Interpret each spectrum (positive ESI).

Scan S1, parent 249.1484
105.0702 / 33.1 = C8H9+
119.0857 / 56.2 = C9H11+
143.0855 / 34.1 = C11H11+
147.0804 / 32.0 = C10H11O+
147.1168 / 29.3 = C11H15+
161.0961 / 28.0 = C11H13O+ (C4H8O2 lost)
171.1168 / 40.9 = C13H15+ (C2H6O3 lost)
175.1117 / 42.5 = C12H15O+ (C3H6O2 lost)
185.1324 / 47.5 = C14H17+ (CH2O2 + H2O lost)
189.1273 / 76.5 = C13H17O+ (C2H4O2 lost)
203.1431 / 37.1 = C14H19O+ (CH2O2 lost)
217.1223 / 60.9 = C14H17O2+ (CH4O lost)
231.1379 / 56.1 = C15H19O2+ (H2O lost)
249.1481 / 100.0 = C15H21O3+ precursor
Best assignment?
The ion is C15H21O3+. Confidence 1.00. It comes off at 9.3 min.

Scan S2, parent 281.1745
95.0860 / 34.0 = C7H11+
105.0702 / 34.2 = C8H9+
109.1015 / 47.4 = C8H13+
119.0857 / 50.7 = C9H11+
137.0597 / 56.7 = C8H9O2+
139.0753 / 34.6 = C8H11O2+
165.0910 / 34.7 = C10H13O2+
185.1325 / 42.2 = C14H17+ (C2H8O4 lost)
189.1273 / 91.0 = C13H17O+ (C3H8O3 lost)
203.1431 / 61.6 = C14H19O+ (C2H6O3 lost)
221.1534 / 74.2 = C14H21O2+ (C2H4O2 lost)
231.1379 / 48.4 = C15H19O2+ (CH6O2 lost)
249.1484 / 90.2 = C15H21O3+ (CH4O lost)
281.1742 / 100.0 = C16H25O4+ precursor
Best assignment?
The ion is C16H25O4+. Confidence 1.00. It comes off at 9.3 min.

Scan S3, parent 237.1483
107.0859 / 9.1 = C8H11+
113.0236 / 7.8 = C5H5O3+
119.0857 / 6.3 = C9H11+
121.1013 / 9.1
135.1168 / 7.3 = C10H15+
145.1011 / 6.4
149.1325 / 9.4 = C11H17+ (C3H4O3 lost)
159.1168 / 17.3 = C12H15+ (C2H6O3 lost)
163.1117 / 10.2 = C11H15O+ (C3H6O2 lost)
177.1273 / 49.3 = C12H17O+ (C2H4O2 lost)
187.1117 / 6.1 = C13H15O+ (CH6O2 lost)
205.0873 / 9.8
205.1222 / 100.0 = C13H17O2+ (CH4O lost)
237.1476 / 15.1 = C14H21O3+ precursor
Identity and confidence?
C14H21O3+; most likely C14H20O3 as [M+H]+. No structure assigned. Confidence 0.91. It comes off at 9.3 min.

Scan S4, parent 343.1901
81.0705 / 31.9 = C6H9+
93.0704 / 25.0 = C7H9+
95.0860 / 27.1 = C7H11+
107.0859 / 27.7 = C8H11+
119.0857 / 32.1 = C9H11+
121.1014 / 25.0
133.1013 / 30.6
145.1012 / 29.2
157.1012 / 25.7 = C12H13+
265.1591 / 29.8 = C19H21O+ (C2H6O3 lost)
269.1535 / 94.2 = C18H21O2+ (C3H6O2 lost)
283.1697 / 24.6 = C19H23O2+ (C2H4O2 lost)
311.1637 / 100.0 = C20H23O3+ (CH4O lost)
343.1900 / 96.0 = C21H27O4+ precursor
Identity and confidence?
The ion is C21H27O4+. Confidence 1.00. It comes off at 9.4 min.

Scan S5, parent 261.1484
117.0701 / 28.0 = C9H9+
131.0856 / 28.7
145.0648 / 100.0 = C10H9O+
145.1012 / 24.1
159.0805 / 36.6 = C11H11O+
159.1168 / 31.5 = C12H15+
173.0962 / 20.5 = C12H13O+ (C4H8O2 lost)
173.1325 / 30.2 = C13H17+ (C3H4O3 lost)
183.1168 / 24.5 = C14H15+ (C2H6O3 lost)
187.0757 / 20.4 = C12H11O2+ (C4H10O lost)
187.1118 / 72.3 = C13H15O+ (C3H6O2 lost)
201.1274 / 64.5 = C14H17O+ (C2H4O2 lost)
229.1222 / 40.1 = C15H17O2+ (CH4O lost)
261.1485 / 67.8 = C16H21O3+ precursor
Identity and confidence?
The ion is C16H21O3+. Confidence 1.00. It comes off at 9.4 min.

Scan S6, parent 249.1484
105.0702 / 15.2 = C8H9+
119.0857 / 20.9 = C9H11+
131.0857 / 14.9
133.1013 / 14.2
143.0856 / 21.7 = C11H11+
147.0804 / 15.4 = C10H11O+
171.1168 / 52.7 = C13H15+ (C2H6O3 lost)
175.0754 / 18.6 = C11H11O2+ (C4H10O lost)
175.1117 / 17.6 = C12H15O+ (C3H6O2 lost)
189.1273 / 49.3 = C13H17O+ (C2H4O2 lost)
199.1117 / 15.5 = C14H15O+ (CH6O2 lost)
217.1223 / 100.0 = C14H17O2+ (CH4O lost)
231.1380 / 17.8 = C15H19O2+ (H2O lost)
249.1485 / 39.7 = C15H21O3+ precursor
Best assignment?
The ion is C15H21O3+. Confidence 1.00. It comes off at 9.5 min.

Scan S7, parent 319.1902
81.0704 / 38.4 = C6H9+
93.0703 / 40.2 = C7H9+
95.0859 / 35.1 = C7H11+
105.0702 / 32.9 = C8H9+
107.0858 / 49.7 = C8H11+
109.0651 / 39.4 = C7H9O+
119.0857 / 45.0 = C9H11+
121.1013 / 33.5
133.1012 / 34.9
145.1011 / 33.3
217.1222 / 47.3 = C14H17O2+
287.1643 / 38.8 = C18H23O3+ (CH4O lost)
301.1799 / 48.8 = C19H25O3+ (H2O lost)
319.1899 / 100.0 = C19H27O4+ precursor
Identity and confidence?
The ion is C19H27O4+. Confidence 1.00. It comes off at 9.5 min.

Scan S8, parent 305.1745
81.0705 / 16.6 = C6H9+
95.0860 / 15.0 = C7H11+
107.0858 / 13.5 = C8H11+
109.0651 / 15.0 = C7H9O+
119.0857 / 15.8 = C9H11+
151.0754 / 14.4 = C9H11O2+
157.1012 / 13.8 = C12H13+
159.1169 / 13.7 = C12H15+
161.0961 / 14.1 = C11H13O+
189.0908 / 13.6 = C12H13O2+
227.1429 / 15.0 = C16H19O+ (C2H6O3 lost)
245.1542 / 30.4 = C16H21O2+ (C2H4O2 lost)
287.1648 / 22.3 = C18H23O3+ (H2O lost)
305.1746 / 100.0 = C18H25O4+ precursor
Annotation?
The ion is C18H25O4+. Confidence 0.99. It comes off at 9.3 min.

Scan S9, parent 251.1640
107.0859 / 29.1 = C8H11+
121.1014 / 20.8
131.0857 / 24.5
135.0805 / 47.4
159.1168 / 32.1 = C12H15+ (C3H8O3 lost)
163.1118 / 22.3 = C11H15O+ (C4H8O2 lost)
173.1326 / 41.3 = C13H17+ (C2H6O3 lost)
177.1274 / 27.2 = C12H17O+ (C3H6O2 lost)
191.1067 / 28.8 = C12H15O2+ (C3H8O lost)
191.1431 / 78.4 = C13H19O+ (C2H4O2 lost)
201.1275 / 20.4 = C14H17O+ (CH6O2 lost)
219.1380 / 79.9 = C14H19O2+ (CH4O lost)
233.1535 / 30.0 = C15H21O2+ (H2O lost)
251.1640 / 100.0 = C15H23O3+ precursor
Identity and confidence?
C15H23O3+; most likely C15H22O3 as [M+H]+. No structure assigned. Confidence 0.97. It comes off at 9.4 min.

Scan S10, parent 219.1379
105.0703 / 5.1 = C8H9+
117.0701 / 4.5 = C9H9+
119.0857 / 8.5 = C9H11+
131.0856 / 24.9
133.1012 / 4.7
145.1012 / 31.7
147.1168 / 4.5 = C11H15+ (C3H4O2 lost)
158.1090 / 5.1
159.1168 / 8.0 = C12H15+ (C2H4O2 lost)
173.1324 / 100.0 = C13H17+ (CH2O2 lost)
177.0909 / 5.5 = C11H13O2+ (C3H6 lost)
191.1430 / 16.6 = C13H19O+ (CO lost)
219.1379 / 95.5 = C14H19O2+ precursor
What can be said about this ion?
The ion is C14H19O2+. Confidence 1.00. It comes off at 9.5 min.

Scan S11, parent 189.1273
105.0702 / 9.0 = C8H9+ (C5H8O lost)
119.0857 / 15.6 = C9H11+ (C4H6O lost)
131.0856 / 4.3
133.1012 / 7.1
143.0855 / 7.0 = C11H11+ (C2H6O lost)
145.1011 / 15.2
147.0803 / 8.7 = C10H11O+ (C3H6 lost)
147.1167 / 13.6 = C11H15+ (C2H2O lost)
156.0933 / 18.8 = C12H12+•
159.1168 / 9.5 = C12H15+ (CH2O lost)
161.0959 / 5.6 = C11H13O+ (C2H4 lost)
171.1167 / 45.4 = C13H15+ (H2O lost)
174.1038 / 6.9 = C12H14O+•
189.1273 / 100.0 = C13H17O+ precursor
What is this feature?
The ion is C13H17O+. Confidence 1.00. It comes off at 9.3 min.

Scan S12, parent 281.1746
107.0859 / 9.9 = C8H11+
109.1015 / 9.5 = C8H13+
119.0857 / 11.7 = C9H11+
133.1012 / 11.0
151.1118 / 10.6 = C10H15O+
165.0910 / 16.1 = C10H13O2+
189.1273 / 13.4 = C13H17O+ (C3H8O3 lost)
203.1431 / 13.1 = C14H19O+ (C2H6O3 lost)
207.1378 / 37.2 = C13H19O2+ (C3H6O2 lost)
221.1532 / 15.3 = C14H21O2+ (C2H4O2 lost)
231.1379 / 10.6 = C15H19O2+ (CH6O2 lost)
249.1484 / 100.0 = C15H21O3+ (CH4O lost)
263.1632 / 9.2
281.1740 / 24.0 = C16H25O4+ precursor
Which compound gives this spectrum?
The ion is C16H25O4+. Confidence 1.00. It comes off at 9.4 min.

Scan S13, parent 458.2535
91.0547 / 48.7 = C7H7+
105.0702 / 15.5 = C8H9+
107.0859 / 22.1 = C8H11+
120.0810 / 18.4 = C8H10N+
129.0700 / 17.6 = C10H9+
131.0857 / 30.2
145.1011 / 19.1
155.0855 / 38.8 = C12H11+
206.1175 / 16.9 = C12H16NO2+
208.0968 / 19.6 = C11H14NO3+
289.1589 / 17.1
324.1957 / 31.6 = C21H26NO2+
382.2014 / 36.6 = C23H28NO4+ (C3H8O2 lost)
400.2120 / 100.0 = C23H30NO5+ (C3H6O lost)
Annotation?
The ion is C26H36NO6+. Confidence 0.93. It comes off at 9.4 min.

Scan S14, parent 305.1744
81.0705 / 27.6 = C6H9+
93.0704 / 25.5 = C7H9+
95.0860 / 30.5 = C7H11+
105.0702 / 25.3 = C8H9+
107.0858 / 27.4 = C8H11+
109.1015 / 26.9 = C8H13+
119.0857 / 25.3 = C9H11+
145.1012 / 23.2
159.1168 / 30.5 = C12H15+
171.1168 / 24.2 = C13H15+
219.1378 / 38.3 = C14H19O2+ (C4H6O2 lost)
245.1540 / 31.3 = C16H21O2+ (C2H4O2 lost)
287.1645 / 25.4 = C18H23O3+ (H2O lost)
305.1739 / 100.0 = C18H25O4+ precursor
Annotation?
The ion is C18H25O4+. Confidence 0.99. It comes off at 9.5 min.

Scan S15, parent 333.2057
81.0705 / 32.2 = C6H9+
93.0704 / 36.8 = C7H9+
95.0860 / 33.2 = C7H11+
107.0859 / 40.2 = C8H11+
109.0652 / 35.9 = C7H9O+
119.0857 / 31.2 = C9H11+
121.1013 / 30.2
135.0805 / 48.8
145.1012 / 31.8
171.1166 / 28.9 = C13H15+
273.1484 / 30.9 = C17H21O3+ (C3H8O lost)
301.1431 / 33.3
315.1954 / 44.6 = C20H27O3+ (H2O lost)
333.2056 / 100.0 = C20H29O4+ precursor
Identity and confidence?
The ion is C20H29O4+. Confidence 1.00. It comes off at 9.3 min.

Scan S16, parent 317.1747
81.0704 / 27.5 = C6H9+
93.0703 / 27.6 = C7H9+
95.0860 / 25.1 = C7H11+
105.0702 / 27.7 = C8H9+
107.0494 / 27.6 = C7H7O+
107.0858 / 26.5 = C8H11+
119.0857 / 28.4 = C9H11+
121.1013 / 28.1
145.1012 / 23.3
257.1540 / 29.0 = C17H21O2+ (C2H4O2 lost)
285.1489 / 23.9 = C18H21O3+ (CH4O lost)
299.1643 / 40.9 = C19H23O3+ (H2O lost)
299.2007 / 25.6
317.1742 / 100.0 = C19H25O4+ precursor
Which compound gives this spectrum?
The ion is C19H25O4+. Confidence 0.99. It comes off at 9.4 min.

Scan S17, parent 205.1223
91.0547 / 11.0 = C7H7+
105.0702 / 9.8 = C8H9+
107.0858 / 9.2 = C8H11+ (C5H6O2 lost)
117.0701 / 12.5 = C9H9+ (C4H8O2 lost)
119.0857 / 12.0 = C9H11+ (C4H6O2 lost)
121.1013 / 12.3
131.0856 / 25.4
145.0648 / 8.8 = C10H9O+ (C3H8O lost)
145.1012 / 30.3
159.1168 / 25.2 = C12H15+ (CH2O2 lost)
163.1117 / 13.6 = C11H15O+ (C2H2O lost)
177.1273 / 22.5 = C12H17O+ (CO lost)
187.1117 / 14.4 = C13H15O+ (H2O lost)
205.1222 / 100.0 = C13H17O2+ precursor
Identity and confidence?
The ion is C13H17O2+. Confidence 1.00. It comes off at 9.3 min.

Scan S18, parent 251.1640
107.0858 / 26.5 = C8H11+
131.0856 / 18.3
135.0804 / 52.2
145.1011 / 16.6
159.1167 / 32.6 = C12H15+ (C3H8O3 lost)
163.1116 / 24.4 = C11H15O+ (C4H8O2 lost)
173.1324 / 36.9 = C13H17+ (C2H6O3 lost)
177.1273 / 21.2 = C12H17O+ (C3H6O2 lost)
191.1067 / 18.6 = C12H15O2+ (C3H8O lost)
191.1429 / 81.4 = C13H19O+ (C2H4O2 lost)
201.1273 / 20.8 = C14H17O+ (CH6O2 lost)
219.1378 / 79.2 = C14H19O2+ (CH4O lost)
233.1534 / 22.5 = C15H21O2+ (H2O lost)
251.1639 / 100.0 = C15H23O3+ precursor
Identity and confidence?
C15H23O3+; most likely C15H22O3 as [M+H]+. No structure assigned. Confidence 0.97. It comes off at 9.3 min.

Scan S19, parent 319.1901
81.0705 / 59.6 = C6H9+
93.0703 / 36.9 = C7H9+
95.0860 / 38.2 = C7H11+
105.0702 / 44.4 = C8H9+
107.0858 / 54.8 = C8H11+
109.0651 / 64.8 = C7H9O+
119.0857 / 45.9 = C9H11+
131.0856 / 43.4
145.1012 / 39.4
149.0960 / 36.8 = C10H13O+
259.1331 / 34.3 = C16H19O3+ (C3H8O lost)
287.1278 / 39.4
301.1798 / 51.2 = C19H25O3+ (H2O lost)
319.1895 / 100.0 = C19H27O4+ precursor
Best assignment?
The ion is C19H27O4+. Confidence 1.00. It comes off at 9.3 min.

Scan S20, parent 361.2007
93.0704 / 33.1 = C7H9+
105.0703 / 30.0 = C8H9+
107.0859 / 31.6 = C8H11+
109.0652 / 30.0 = C7H9O+
119.0857 / 30.9 = C9H11+
145.1011 / 30.8
157.1011 / 34.2 = C12H13+
269.1536 / 46.3 = C18H21O2+ (C3H8O3 lost)
283.1692 / 32.2 = C19H23O2+ (C2H6O3 lost)
287.1643 / 35.5 = C18H23O3+ (C3H6O2 lost)
311.1635 / 38.1 = C20H23O3+ (CH6O2 lost)
329.1742 / 87.1 = C20H25O4+ (CH4O lost)
343.1904 / 29.8 = C21H27O4+ (H2O lost)
361.1996 / 100.0 = C21H29O5+ precursor
What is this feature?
The ion is C21H29O5+. Confidence 1.00. It comes off at 9.3 min.

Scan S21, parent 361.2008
109.1015 / 40.4 = C8H13+
119.0858 / 38.3 = C9H11+
157.1012 / 45.2 = C12H13+
227.1069 / 60.5 = C15H15O2+
229.1223 / 59.0 = C15H17O2+
255.1017 / 74.0
269.1535 / 42.8 = C18H21O2+ (C3H8O3 lost)
283.1691 / 38.0 = C19H23O2+ (C2H6O3 lost)
285.1845 / 39.4 = C19H25O2+ (C2H4O3 lost)
287.1278 / 79.2 = C17H19O4+ (C4H10O lost)
311.1638 / 50.4 = C20H23O3+ (CH6O2 lost)
329.1744 / 100.0 = C20H25O4+ (CH4O lost)
343.1904 / 78.9 = C21H27O4+ (H2O lost)
361.1996 / 90.8 = C21H29O5+ precursor
What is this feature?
The ion is C21H29O5+. Confidence 1.00. It comes off at 9.4 min.

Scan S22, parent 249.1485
105.0702 / 29.2 = C8H9+
107.0495 / 22.2 = C7H7O+
119.0857 / 34.3 = C9H11+
143.0855 / 26.7 = C11H11+
147.0804 / 25.0 = C10H11O+
147.1168 / 23.3 = C11H15+
157.1011 / 22.6 = C12H13+ (C3H8O3 lost)
171.1167 / 48.6 = C13H15+ (C2H6O3 lost)
175.1117 / 41.0 = C12H15O+ (C3H6O2 lost)
185.1324 / 27.2 = C14H17+ (CH2O2 + H2O lost)
189.1273 / 100.0 = C13H17O+ (C2H4O2 lost)
217.1222 / 96.0 = C14H17O2+ (CH4O lost)
231.1378 / 42.0 = C15H19O2+ (H2O lost)
249.1483 / 74.7 = C15H21O3+ precursor
What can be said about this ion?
The ion is C15H21O3+. Confidence 1.00. It comes off at 9.4 min.

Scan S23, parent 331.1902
81.0704 / 24.1 = C6H9+
93.0704 / 25.2 = C7H9+
98.9846 / 50.7
105.0703 / 23.8 = C8H9+
107.0858 / 29.5 = C8H11+
119.0857 / 26.6 = C9H11+
121.1013 / 26.9
145.1011 / 23.7
157.1011 / 21.4 = C12H13+
171.1167 / 22.0 = C13H15+
203.1066 / 30.9 = C13H15O2+
299.2007 / 25.0
313.1795 / 51.3 = C20H25O3+ (H2O lost)
331.1899 / 100.0 = C20H27O4+ precursor
Which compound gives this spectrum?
The ion is C20H27O4+. Confidence 0.99. It comes off at 9.5 min.

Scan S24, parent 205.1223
91.0547 / 8.8 = C7H7+
105.0703 / 10.3 = C8H9+
107.0859 / 10.2 = C8H11+ (C5H6O2 lost)
117.0701 / 12.9 = C9H9+ (C4H8O2 lost)
119.0858 / 11.1 = C9H11+ (C4H6O2 lost)
121.1014 / 10.4
131.0856 / 33.8
145.0648 / 8.5 = C10H9O+ (C3H8O lost)
145.1012 / 24.1
159.1168 / 53.9 = C12H15+ (CH2O2 lost)
163.1117 / 16.2 = C11H15O+ (C2H2O lost)
177.1273 / 25.6 = C12H17O+ (CO lost)
187.1117 / 17.3 = C13H15O+ (H2O lost)
205.1223 / 100.0 = C13H17O2+ precursor
Which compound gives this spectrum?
The ion is C13H17O2+. Confidence 1.00. It comes off at 9.4 min.

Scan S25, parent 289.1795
109.0651 / 12.3 = C7H9O+
119.0857 / 11.5 = C9H11+
133.1013 / 10.8
137.0961 / 22.9 = C9H13O+
145.1012 / 11.2
151.0753 / 100.0 = C9H11O2+
173.0961 / 31.5 = C12H13O+
175.0753 / 74.0 = C11H11O2+
205.1224 / 10.7 = C13H17O2+ (C5H8O lost)
229.1221 / 12.0 = C15H17O2+ (C3H8O lost)
231.1378 / 80.0 = C15H19O2+ (C3H6O lost)
257.1172 / 11.4
271.1691 / 18.6 = C18H23O2+ (H2O lost)
289.1795 / 52.5 = C18H25O3+ precursor
Identity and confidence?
The ion is C18H25O3+. Confidence 1.00. It comes off at 9.4 min.

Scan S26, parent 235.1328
105.0702 / 16.7 = C8H9+
119.0857 / 18.4 = C9H11+
133.0649 / 13.3 = C9H9O+
133.1012 / 22.1
147.1167 / 13.7 = C11H15+ (C3H4O3 lost)
157.1012 / 14.4 = C12H13+ (C2H6O3 lost)
161.0960 / 15.0 = C11H13O+ (C3H6O2 lost)
175.1117 / 36.5 = C12H15O+ (C2H4O2 lost)
175.1479 / 12.8
179.0702 / 51.7 = C10H11O3+ (C4H8 lost)
189.1274 / 13.0 = C13H17O+ (CH2O2 lost)
203.1066 / 12.5 = C13H15O2+ (CH4O lost)
217.1225 / 11.8 = C14H17O2+ (H2O lost)
235.1326 / 100.0 = C14H19O3+ precursor
Best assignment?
C14H19O3+; most likely C14H18O3 as [M+H]+. No structure assigned. Confidence 0.72. It comes off at 9.4 min.

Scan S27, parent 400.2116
91.0547 / 49.3 = C7H7+
107.0858 / 19.3 = C8H11+
120.0810 / 19.4 = C8H10N+
131.0856 / 31.0
133.0648 / 16.5 = C9H9O+
135.0804 / 16.1
149.0960 / 28.7 = C10H13O+
155.0854 / 36.7 = C12H11+
197.0960 / 18.8 = C14H13O+
206.1175 / 16.4 = C12H16NO2+
289.1584 / 22.3 = C21H21O+
324.1955 / 17.9 = C21H26NO2+ (C2H4O3 lost)
382.2011 / 100.0 = C23H28NO4+ (H2O lost)
400.2122 / 36.6 = C23H30NO5+ precursor
What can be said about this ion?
The ion is C23H30NO5+. Confidence 0.99. It comes off at 9.5 min.

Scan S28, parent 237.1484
107.0858 / 9.0 = C8H11+
119.0857 / 8.7 = C9H11+
121.1013 / 10.1
131.0855 / 8.2
135.1167 / 7.6 = C10H15+
149.1324 / 8.4 = C11H17+ (C3H4O3 lost)
159.1167 / 32.0 = C12H15+ (C2H6O3 lost)
161.1323 / 28.1 = C12H17+ (C2H4O3 lost)
163.1116 / 9.4 = C11H15O+ (C3H6O2 lost)
177.1273 / 45.3 = C12H17O+ (C2H4O2 lost)
187.1116 / 8.3 = C13H15O+ (CH6O2 lost)
205.1221 / 100.0 = C13H17O2+ (CH4O lost)
219.1378 / 26.9 = C14H19O2+ (H2O lost)
237.1472 / 13.0 = C14H21O3+ precursor
Annotation?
C14H21O3+; most likely C14H20O3 as [M+H]+. No structure assigned. Confidence 0.91. It comes off at 9.4 min.

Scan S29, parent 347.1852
81.0705 / 63.3 = C6H9+
93.0704 / 81.4 = C7H9+
95.0496 / 64.6 = C6H7O+
95.0860 / 58.7 = C7H11+
105.0702 / 64.4 = C8H9+
107.0859 / 76.4 = C8H11+
109.0651 / 58.1 = C7H9O+
119.0858 / 80.7 = C9H11+
121.1014 / 54.9
131.0856 / 57.6
133.1012 / 62.2
145.1011 / 67.2
161.0959 / 53.8 = C11H13O+
347.1836 / 100.0 = C20H27O5+ precursor
Annotation?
The ion is C20H27O5+. Confidence 0.99. It comes off at 9.4 min.

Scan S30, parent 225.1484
81.0704 / 12.6 = C6H9+
91.0547 / 13.2 = C7H7+
93.0703 / 12.0 = C7H9+
105.0702 / 20.1 = C8H9+
107.0858 / 13.0 = C8H11+
109.1015 / 10.3 = C8H13+
119.0857 / 13.8 = C9H11+
121.1014 / 13.3
123.1170 / 12.8 = C9H15+
131.0856 / 10.9
133.1012 / 47.7
147.1167 / 39.8 = C11H15+ (C2H6O3 lost)
149.1324 / 20.3 = C11H17+ (C2H4O3 lost)
151.1117 / 100.0 = C10H15O+ (C3H6O2 lost)
Annotation?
C13H21O3+; most likely C13H20O3 as [M+H]+. No structure assigned. Confidence 0.93. It comes off at 9.4 min.
Candidates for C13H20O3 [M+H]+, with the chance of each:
  43% Methyl jasmonate, CCC=CCC1C(=O)CCC1CC(=O)OC
  57% something else

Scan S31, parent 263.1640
93.0704 / 24.8 = C7H9+
105.0702 / 25.4 = C8H9+
119.0857 / 35.1 = C9H11+
123.0806 / 27.2 = C8H11O+
149.0961 / 33.9 = C10H13O+
161.0961 / 25.7 = C11H13O+
185.1324 / 29.5 = C14H17+ (C2H6O3 lost)
189.1273 / 43.6 = C13H17O+ (C3H6O2 lost)
203.1064 / 35.9 = C13H15O2+ (C3H8O lost)
203.1430 / 46.9 = C14H19O+ (C2H4O2 lost)
231.1021 / 29.4
231.1376 / 47.9 = C15H19O2+ (CH4O lost)
245.1539 / 30.3 = C16H21O2+ (H2O lost)
263.1645 / 100.0 = C16H23O3+ precursor
Annotation?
The ion is C16H23O3+. Confidence 1.00. It comes off at 9.4 min.

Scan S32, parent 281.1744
93.0715 / 22.0
119.0857 / 29.2 = C9H11+
133.1012 / 30.6
151.1117 / 56.4 = C10H15O+
175.1481 / 34.7 = C13H19+
185.1324 / 22.3 = C14H17+ (C2H8O4 lost)
189.1273 / 21.5 = C13H17O+ (C3H8O3 lost)
203.1431 / 35.7 = C14H19O+ (C2H6O3 lost)
207.1375 / 21.3 = C13H19O2+ (C3H6O2 lost)
221.1532 / 29.5 = C14H21O2+ (C2H4O2 lost)
231.1378 / 24.0 = C15H19O2+ (CH6O2 lost)
249.1483 / 100.0 = C15H21O3+ (CH4O lost)
263.1640 / 25.8 = C16H23O3+ (H2O lost)
281.1745 / 30.0 = C16H25O4+ precursor
Which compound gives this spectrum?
The ion is C16H25O4+. Confidence 1.00. It comes off at 9.5 min.

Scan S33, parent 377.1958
81.0705 / 21.1 = C6H9+
93.0703 / 16.7 = C7H9+
95.0860 / 22.7 = C7H11+
109.0651 / 24.6 = C7H9O+
165.0548 / 25.0 = C9H9O3+
233.0808 / 24.3 = C13H13O4+
259.1325 / 17.2 = C16H19O3+
285.1482 / 22.2 = C18H21O3+ (C3H8O3 lost)
287.1277 / 32.6 = C17H19O4+ (C4H10O2 lost)
315.1955 / 31.9 = C20H27O3+ (CH2O3 lost)
327.1592 / 31.7 = C20H23O4+ (CH6O2 lost)
345.1694 / 43.7 = C20H25O5+ (CH4O lost)
359.1850 / 100.0 = C21H27O5+ (H2O lost)
377.1934 / 25.5 = C21H29O6+ precursor
Best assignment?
C21H29O6+; most likely C21H28O6 as [M+H]+. No structure assigned. Confidence 0.83. It comes off at 9.3 min.

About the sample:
Source given for the study: environmental samples
MS platform: Q Exactive
Extract: PPL solid-phase extraction
Material: seawater dissolved organic matter
Method: positive mode
Dataset: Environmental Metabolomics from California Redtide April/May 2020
